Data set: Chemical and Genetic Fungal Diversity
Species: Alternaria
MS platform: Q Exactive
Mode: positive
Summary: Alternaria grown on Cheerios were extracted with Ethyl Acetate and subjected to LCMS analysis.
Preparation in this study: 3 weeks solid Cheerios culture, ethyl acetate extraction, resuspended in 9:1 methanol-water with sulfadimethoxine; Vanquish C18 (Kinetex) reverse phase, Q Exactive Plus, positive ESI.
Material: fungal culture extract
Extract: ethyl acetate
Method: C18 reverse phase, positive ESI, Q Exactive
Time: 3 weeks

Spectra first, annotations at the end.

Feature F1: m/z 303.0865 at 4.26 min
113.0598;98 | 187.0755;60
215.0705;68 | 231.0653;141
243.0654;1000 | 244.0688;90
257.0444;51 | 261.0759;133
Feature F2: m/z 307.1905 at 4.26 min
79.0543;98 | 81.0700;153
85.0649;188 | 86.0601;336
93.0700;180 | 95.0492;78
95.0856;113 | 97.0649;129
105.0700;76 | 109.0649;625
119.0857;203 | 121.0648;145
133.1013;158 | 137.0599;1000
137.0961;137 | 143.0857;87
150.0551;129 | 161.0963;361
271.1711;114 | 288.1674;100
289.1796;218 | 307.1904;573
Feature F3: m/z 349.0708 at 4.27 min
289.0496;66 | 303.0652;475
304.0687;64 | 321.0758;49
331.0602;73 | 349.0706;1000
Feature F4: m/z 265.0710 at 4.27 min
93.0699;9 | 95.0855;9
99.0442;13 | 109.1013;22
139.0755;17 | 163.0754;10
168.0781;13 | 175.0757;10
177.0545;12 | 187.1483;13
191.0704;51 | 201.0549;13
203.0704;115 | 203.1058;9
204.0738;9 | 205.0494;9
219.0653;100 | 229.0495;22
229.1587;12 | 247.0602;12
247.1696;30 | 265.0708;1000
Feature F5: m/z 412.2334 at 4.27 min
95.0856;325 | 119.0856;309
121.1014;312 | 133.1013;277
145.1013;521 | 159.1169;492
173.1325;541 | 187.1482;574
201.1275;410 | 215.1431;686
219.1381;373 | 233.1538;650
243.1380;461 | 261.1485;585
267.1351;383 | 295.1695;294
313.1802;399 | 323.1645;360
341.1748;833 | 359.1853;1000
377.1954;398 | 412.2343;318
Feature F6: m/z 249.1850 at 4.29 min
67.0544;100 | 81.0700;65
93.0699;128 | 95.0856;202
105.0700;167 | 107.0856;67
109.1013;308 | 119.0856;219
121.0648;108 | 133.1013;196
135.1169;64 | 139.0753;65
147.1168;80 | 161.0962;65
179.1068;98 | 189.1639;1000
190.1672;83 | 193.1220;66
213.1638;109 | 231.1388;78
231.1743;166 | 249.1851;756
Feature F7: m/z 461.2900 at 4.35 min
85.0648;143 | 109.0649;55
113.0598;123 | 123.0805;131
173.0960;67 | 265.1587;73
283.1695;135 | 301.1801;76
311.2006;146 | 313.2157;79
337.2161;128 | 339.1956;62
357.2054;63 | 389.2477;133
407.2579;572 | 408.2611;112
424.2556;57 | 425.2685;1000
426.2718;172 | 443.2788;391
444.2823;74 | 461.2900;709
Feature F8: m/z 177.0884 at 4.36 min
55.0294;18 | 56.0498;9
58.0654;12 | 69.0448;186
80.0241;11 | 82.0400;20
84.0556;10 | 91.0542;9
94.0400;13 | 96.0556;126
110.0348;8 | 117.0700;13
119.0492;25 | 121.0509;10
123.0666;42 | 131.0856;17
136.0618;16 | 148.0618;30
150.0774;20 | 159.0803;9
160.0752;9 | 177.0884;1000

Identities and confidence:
F1 (303.0865): Ion formula C16H15O6+; adduct and structure open. (p = 1.00).
Peak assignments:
261.0759 C14H13O5+
257.0444 C14H9O5+
243.0654 C14H11O4+
231.0653 C13H11O4+
215.0705 C13H11O3+
187.0755 C12H11O2+
113.0598 C6H9O2+
F2 (307.1905): Ion formula C18H27O4+; adduct and structure open. (p = 0.99).
Peak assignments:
307.1904 precursor
289.1796 C18H25O3+
161.0963 C11H13O+
143.0857 C11H11+
137.0961 C9H13O+
137.0599 C8H9O2+
133.1013 C10H13+
121.0648 C8H9O+
119.0857 C9H11+
109.0649 C7H9O+
105.0700 C8H9+
97.0649 C6H9O+
95.0856 C7H11+
95.0492 C6H7O+
93.0700 C7H9+
85.0649 C5H9O+
81.0700 C6H9+
79.0543 C6H7+
F3 (349.0708): Likely formula C20H12O6 ([M+H]+, ion C20H13O6+).
Peak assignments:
349.0706 precursor
331.0602 C20H11O5+
321.0758 C19H13O5+
303.0652 C19H11O4+
Possible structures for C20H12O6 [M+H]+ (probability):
18% O=c1ccc2c3c4c(c(O)cc3c3ccc(O)c1c3-2)C(O)C1OC1C=4O
4% Daldinone B, O=C1C(O)c2c(O)cc3c(c2C2OC12)-c1ccc(O)c2c(O)ccc-3c12
4% Altertoxin III, O=C1c2c(O)ccc3c2C(c2ccc(O)c4c2C3C2OC2C4=O)C2OC12
4% O=C1c2c(O)ccc3c2C(C2OC12)C1c2c-3ccc(O)c2C(=O)C2OC21 (in silico)
70% something else
F4 (265.0710): Likely formula C13H12O6 ([M+H]+, ion C13H13O6+).
Peak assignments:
265.0708 precursor
247.0602 C13H11O5+
229.0495 C13H9O4+
219.0653 C12H11O4+
205.0494 C11H9O4+
203.0704 C12H11O3+
201.0549 C12H9O3+
191.0704 C11H11O3+
177.0545 C10H9O3+
175.0757 C11H11O2+
163.0754 C10H11O2+
99.0442 C5H7O2+
93.0699 C7H9+
F5 (412.2334): Likely formula C21H30O7 ([M+NH4]+, ion C21H34NO7+).
Peak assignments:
412.2343 precursor
377.1954 C21H29O6+
359.1853 C21H27O5+
341.1748 C21H25O4+
323.1645 C21H23O3+
313.1802 C20H25O3+
295.1695 C20H23O2+
261.1485 C16H21O3+
233.1538 C15H21O2+
219.1381 C14H19O2+
215.1431 C15H19O+
201.1275 C14H17O+
187.1482 C14H19+
173.1325 C13H17+
159.1169 C12H15+
145.1013 C11H13+
133.1013 C10H13+
119.0856 C9H11+
95.0856 C7H11+
F6 (249.1850): Ion formula C16H25O2+; adduct and structure open.
Peak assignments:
249.1851 precursor
231.1743 C16H23O+
213.1638 C16H21+
193.1220 C12H17O2+
189.1639 C14H21+
179.1068 C11H15O2+
161.0962 C11H13O+
147.1168 C11H15+
139.0753 C8H11O2+
135.1169 C10H15+
133.1013 C10H13+
121.0648 C8H9O+
119.0856 C9H11+
109.1013 C8H13+
107.0856 C8H11+
105.0700 C8H9+
95.0856 C7H11+
93.0699 C7H9+
81.0700 C6H9+
67.0544 C5H7+
F7 (461.2900): Ion formula C27H41O6+; adduct and structure open. Likely class: Steroids and steroid derivatives. (p = 0.98).
Peak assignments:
461.2900 precursor
443.2788 C27H39O5+
425.2685 C27H37O4+
407.2579 C27H35O3+
389.2477 C27H33O2+
357.2054 C22H29O4+
313.2157 C21H29O2+
311.2006 C21H27O2+
301.1801 C19H25O3+
283.1695 C19H23O2+
173.0960 C12H13O+
123.0805 C8H11O+
113.0598 C6H9O2+
109.0649 C7H9O+
85.0648 C5H9O+
F8 (177.0884): Ion formula C7H9N6+; adduct and structure open. (p = 0.99).
Peak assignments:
177.0884 precursor
150.0774 C6H8N5+
148.0618 C6H6N5+
136.0618 C5H6N5+
123.0666 C5H7N4+
121.0509 C5H5N4+
96.0556 C4H6N3+
94.0400 C4H4N3+
84.0556 C3H6N3+
82.0400 C3H4N3+
80.0241 C3H2N3+
69.0448 C3H5N2+
56.0498 C3H6N+
55.0294 C2H3N2+
